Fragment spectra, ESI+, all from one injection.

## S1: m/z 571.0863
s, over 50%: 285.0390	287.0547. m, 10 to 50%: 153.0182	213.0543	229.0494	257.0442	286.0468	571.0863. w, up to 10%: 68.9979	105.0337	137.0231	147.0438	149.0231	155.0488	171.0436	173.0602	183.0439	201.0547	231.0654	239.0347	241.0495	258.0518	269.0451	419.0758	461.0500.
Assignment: The ion is C30H19O12+. Collision energy 27.5.
Annotated peaks: 571.0863 precursor | 287.0547 C15H11O6+ | 286.0468 C15H10O6+• | 285.0390 C15H9O6+ | 269.0451 C15H9O5+ | 257.0442 C14H9O5+ | 241.0495 C14H9O4+ | 229.0494 C13H9O4+ | 213.0543 C13H9O3+ | 201.0547 C12H9O3+ | 153.0182 C7H5O4+

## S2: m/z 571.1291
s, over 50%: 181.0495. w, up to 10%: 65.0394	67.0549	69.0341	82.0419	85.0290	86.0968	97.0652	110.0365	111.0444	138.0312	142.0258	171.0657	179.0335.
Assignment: Unknown. Collision energy 27.5.

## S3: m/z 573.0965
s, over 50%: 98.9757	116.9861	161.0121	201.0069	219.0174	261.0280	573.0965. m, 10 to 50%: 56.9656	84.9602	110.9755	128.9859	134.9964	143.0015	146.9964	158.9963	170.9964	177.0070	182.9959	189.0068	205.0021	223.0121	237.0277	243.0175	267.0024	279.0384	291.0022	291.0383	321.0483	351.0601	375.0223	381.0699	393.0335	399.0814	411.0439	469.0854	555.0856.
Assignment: Ion C19H17ClF3N10O6+; neutral C19H16ClF3N10O6, RDBE 15; structure open. Collision energy 27.5.
Annotated peaks: 573.0965 precursor | 555.0856 C19H15ClF3N10O5+ (H2O lost) | 411.0439 C13H7ClF3N10O+ (C6H10O5 lost) | 393.0335 C13H5ClF3N10+ (C6H12O6 lost) | 116.9861 C3FNO3+•

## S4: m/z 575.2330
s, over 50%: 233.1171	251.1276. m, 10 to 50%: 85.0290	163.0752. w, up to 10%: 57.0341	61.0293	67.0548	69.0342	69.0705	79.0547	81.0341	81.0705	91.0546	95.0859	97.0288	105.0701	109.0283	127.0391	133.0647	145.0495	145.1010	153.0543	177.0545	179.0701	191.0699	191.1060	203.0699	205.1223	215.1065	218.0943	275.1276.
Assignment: The ion is C26H39O14+. Collision energy 27.5.
Annotated peaks: 251.1276 C14H19O4+ | 233.1171 C14H17O3+ | 215.1065 C14H15O2+ | 203.0699 C12H11O3+ | 191.0699 C11H11O3+ | 163.0752 C10H11O2+ | 145.0495 C6H9O4+ | 127.0391 C6H7O3+ | 97.0288 C5H5O2+ | 85.0290 C4H5O2+ | 81.0705 C6H9+ | 81.0341 C5H5O+ | 69.0342 C4H5O+

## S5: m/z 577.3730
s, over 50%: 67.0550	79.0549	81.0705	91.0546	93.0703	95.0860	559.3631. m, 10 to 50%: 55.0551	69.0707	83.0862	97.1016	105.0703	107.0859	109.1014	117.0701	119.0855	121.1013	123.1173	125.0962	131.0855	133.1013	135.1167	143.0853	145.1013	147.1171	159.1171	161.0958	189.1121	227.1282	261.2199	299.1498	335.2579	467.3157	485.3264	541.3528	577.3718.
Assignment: The ion is C33H53O8+. Collision energy 27.5.
Annotated peaks: 577.3718 precursor | 559.3631 C33H51O7+ (H2O lost) | 541.3528 C33H49O6+ (2 H2O lost) | 485.3264 C30H45O5+ (C3H8O3 lost) | 467.3157 C30H43O4+ (C3H10O4 lost) | 335.2579 C21H35O3+ | 299.1498 C15H23O6+ | 227.1282 C12H19O4+ | 189.1121 C9H17O4+ | 161.0958 C11H13O+ | 159.1171 C12H15+ | 147.1171 C11H15+ | 145.1013 C11H13+ | 143.0853 C11H11+ | 135.1167 C10H15+ | 133.1013 C10H13+ | 131.0855 C10H11+ | 125.0962 C8H13O+ | 123.1173 C9H15+ | 121.1013 C9H13+ | 119.0855 C9H11+ | 117.0701 C9H9+ | 109.1014 C8H13+ | 107.0859 C8H11+ | 105.0703 C8H9+ | 97.1016 C7H13+ | 95.0860 C7H11+ | 93.0703 C7H9+ | 91.0546 C7H7+ | 83.0862 C6H11+ | 81.0705 C6H9+ | 79.0549 C6H7+ | 69.0707 C5H9+ | 67.0550 C5H7+ | 55.0551 C4H7+

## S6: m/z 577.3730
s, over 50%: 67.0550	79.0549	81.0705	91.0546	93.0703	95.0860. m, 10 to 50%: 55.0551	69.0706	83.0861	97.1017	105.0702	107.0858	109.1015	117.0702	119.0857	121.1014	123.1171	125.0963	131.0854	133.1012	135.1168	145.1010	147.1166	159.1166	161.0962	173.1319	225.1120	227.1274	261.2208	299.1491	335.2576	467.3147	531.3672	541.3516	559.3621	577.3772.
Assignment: The ion is C33H53O8+. Collision energy 27.5.
Annotated peaks: 577.3772 precursor | 559.3621 C33H51O7+ (H2O lost) | 541.3516 C33H49O6+ (2 H2O lost) | 531.3672 C32H51O6+ (CH2O2 lost) | 467.3147 C30H43O4+ (C3H10O4 lost) | 335.2576 C21H35O3+ | 299.1491 C15H23O6+ | 261.2208 C18H29O+ | 227.1274 C12H19O4+ | 225.1120 C12H17O4+ | 173.1319 C13H17+ | 161.0962 C11H13O+ | 159.1166 C12H15+ | 147.1166 C11H15+ | 145.1010 C11H13+ | 135.1168 C10H15+ | 133.1012 C10H13+ | 131.0854 C10H11+ | 125.0963 C8H13O+ | 123.1171 C9H15+ | 121.1014 C9H13+ | 119.0857 C9H11+ | 117.0702 C9H9+ | 109.1015 C8H13+ | 107.0858 C8H11+ | 105.0702 C8H9+ | 97.1017 C7H13+ | 95.0860 C7H11+ | 93.0703 C7H9+ | 91.0546 C7H7+ | 83.0861 C6H11+ | 81.0705 C6H9+ | 79.0549 C6H7+ | 69.0706 C5H9+ | 67.0550 C5H7+ | 55.0551 C4H7+

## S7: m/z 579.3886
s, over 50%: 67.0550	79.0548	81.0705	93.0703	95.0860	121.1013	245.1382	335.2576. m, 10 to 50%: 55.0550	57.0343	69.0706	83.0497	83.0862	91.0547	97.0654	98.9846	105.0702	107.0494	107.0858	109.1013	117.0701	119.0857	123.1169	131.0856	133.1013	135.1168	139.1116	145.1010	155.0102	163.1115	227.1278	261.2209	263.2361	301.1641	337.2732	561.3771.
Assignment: The ion is C33H55O8+. Collision energy 27.5.
Annotated peaks: 561.3771 C33H53O7+ (H2O lost) | 337.2732 C21H37O3+ | 335.2576 C21H35O3+ | 301.1641 C15H25O6+ | 263.2361 C18H31O+ | 261.2209 C18H29O+ | 245.1382 C12H21O5+ | 227.1278 C12H19O4+ | 163.1115 C11H15O+ | 145.1010 C11H13+ | 139.1116 C9H15O+ | 135.1168 C10H15+ | 133.1013 C10H13+ | 131.0856 C10H11+ | 123.1169 C9H15+ | 121.1013 C9H13+ | 119.0857 C9H11+ | 117.0701 C9H9+ | 109.1013 C8H13+ | 107.0858 C8H11+ | 107.0494 C7H7O+ | 105.0702 C8H9+ | 97.0654 C6H9O+ | 95.0860 C7H11+ | 93.0703 C7H9+ | 91.0547 C7H7+ | 83.0862 C6H11+ | 83.0497 C5H7O+ | 81.0705 C6H9+ | 79.0548 C6H7+ | 69.0706 C5H9+ | 67.0550 C5H7+ | 57.0343 C3H5O+ | 55.0550 C4H7+

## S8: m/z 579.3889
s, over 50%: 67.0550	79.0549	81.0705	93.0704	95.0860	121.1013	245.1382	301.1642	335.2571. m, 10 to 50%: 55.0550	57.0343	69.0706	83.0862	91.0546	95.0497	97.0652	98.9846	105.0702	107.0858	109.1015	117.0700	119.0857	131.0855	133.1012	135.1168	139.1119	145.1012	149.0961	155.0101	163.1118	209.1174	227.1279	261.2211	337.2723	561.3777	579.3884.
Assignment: The ion is C33H55O8+. Collision energy 27.5.
Annotated peaks: 579.3884 precursor | 561.3777 C33H53O7+ (H2O lost) | 335.2571 C21H35O3+ | 301.1642 C15H25O6+ | 261.2211 C18H29O+ | 245.1382 C12H21O5+ | 227.1279 C12H19O4+ | 209.1174 C12H17O3+ | 163.1118 C11H15O+ | 149.0961 C10H13O+ | 145.1012 C11H13+ | 139.1119 C9H15O+ | 135.1168 C10H15+ | 133.1012 C10H13+ | 131.0855 C10H11+ | 121.1013 C9H13+ | 119.0857 C9H11+ | 117.0700 C9H9+ | 109.1015 C8H13+ | 107.0858 C8H11+ | 105.0702 C8H9+ | 97.0652 C6H9O+ | 95.0860 C7H11+ | 95.0497 C6H7O+ | 93.0704 C7H9+ | 91.0546 C7H7+ | 83.0862 C6H11+ | 81.0705 C6H9+ | 79.0549 C6H7+ | 69.0706 C5H9+ | 67.0550 C5H7+ | 57.0343 C3H5O+ | 55.0550 C4H7+

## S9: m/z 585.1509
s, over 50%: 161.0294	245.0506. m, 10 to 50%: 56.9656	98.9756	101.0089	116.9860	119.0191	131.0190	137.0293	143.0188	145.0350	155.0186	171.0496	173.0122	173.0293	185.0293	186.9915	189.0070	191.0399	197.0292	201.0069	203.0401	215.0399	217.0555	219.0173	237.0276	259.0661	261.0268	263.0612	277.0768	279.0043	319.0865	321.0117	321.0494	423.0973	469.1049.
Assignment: Unknown. Collision energy 27.5.

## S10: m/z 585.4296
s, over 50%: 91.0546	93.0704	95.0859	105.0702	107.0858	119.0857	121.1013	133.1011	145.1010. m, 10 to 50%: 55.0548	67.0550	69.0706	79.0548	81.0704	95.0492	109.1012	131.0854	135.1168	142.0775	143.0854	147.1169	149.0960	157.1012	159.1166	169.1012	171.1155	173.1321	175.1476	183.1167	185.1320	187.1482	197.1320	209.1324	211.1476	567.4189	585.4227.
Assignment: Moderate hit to Antheraxanthin, C(C=CC(C)=CC=CC=C(C)C=CC=C(C)C=CC12OC1(C)CC(O)CC2(C)C)=C(C)C=CC1=C(C)CC(O)CC1(C)C; C40H56O3 as [M+H]+. The formula is firmer than the structure. Collision energy 27.5.
Annotated peaks: 211.1476 C16H19+ | 209.1324 C16H17+ | 197.1320 C15H17+ | 187.1482 C14H19+ | 185.1320 C14H17+ | 183.1167 C14H15+ | 175.1476 C13H19+ | 173.1321 C13H17+ | 169.1012 C13H13+ | 159.1166 C12H15+ | 157.1012 C12H13+ | 147.1169 C11H15+ | 145.1010 C11H13+ | 143.0854 C11H11+ | 135.1168 C10H15+ | 133.1011 C10H13+ | 131.0854 C10H11+ | 121.1013 C9H13+ | 119.0857 C9H11+ | 109.1012 C8H13+ | 107.0858 C8H11+ | 105.0702 C8H9+ | 95.0859 C7H11+ | 93.0704 C7H9+

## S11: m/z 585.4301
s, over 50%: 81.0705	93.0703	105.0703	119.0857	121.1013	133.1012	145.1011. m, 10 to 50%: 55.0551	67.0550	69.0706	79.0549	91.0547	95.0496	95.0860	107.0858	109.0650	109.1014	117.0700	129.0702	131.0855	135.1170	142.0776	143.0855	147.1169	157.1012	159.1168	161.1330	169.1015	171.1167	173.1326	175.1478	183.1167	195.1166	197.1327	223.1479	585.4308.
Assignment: Formula C40H56O3, ion [M+H]+. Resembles Antheraxanthin (CC(C=CC=C(C)C=CC1=C(C)CC(O)CC1(C)C)=CC=CC=C(C)C=CC=C(C)C=CC12OC1(C)CC(O)CC2(C)C) but not peak for peak; possibly an isomer. Class: Lipids and lipid-like molecules / Prenol lipids. Collision energy 27.5.
Annotated peaks: 585.4308 precursor | 223.1479 C17H19+ | 197.1327 C15H17+ | 195.1166 C15H15+ | 183.1167 C14H15+ | 175.1478 C13H19+ | 173.1326 C13H17+ | 171.1167 C13H15+ | 169.1015 C13H13+ | 161.1330 C12H17+ | 159.1168 C12H15+ | 157.1012 C12H13+ | 147.1169 C11H15+ | 145.1011 C11H13+ | 143.0855 C11H11+ | 135.1170 C10H15+ | 133.1012 C10H13+ | 131.0855 C10H11+ | 121.1013 C9H13+ | 119.0857 C9H11+ | 109.1014 C8H13+ | 107.0858 C8H11+ | 105.0703 C8H9+ | 95.0860 C7H11+ | 93.0703 C7H9+

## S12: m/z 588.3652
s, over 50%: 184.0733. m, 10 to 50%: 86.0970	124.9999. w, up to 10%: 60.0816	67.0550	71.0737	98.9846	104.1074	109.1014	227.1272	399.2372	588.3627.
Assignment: Lipid PC 22:3 (C30H54NO8P, [M+H]+); chains and positions are not fixed. Collision energy 27.5.
Annotated peaks: 588.3627 precursor | 184.0733 C5H15NO4P+ | 124.9999 C2H6O4P+ | 86.0970 C5H12N+ | 67.0550 C5H7+ | 60.0816 C3H10N+

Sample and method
Species named by the depositors: Cyperus rotundus
Mass spectrometer: Q Exactive
Title: Reference metabolome of Cyperus rotundus, several tissues, redundant spectra removed
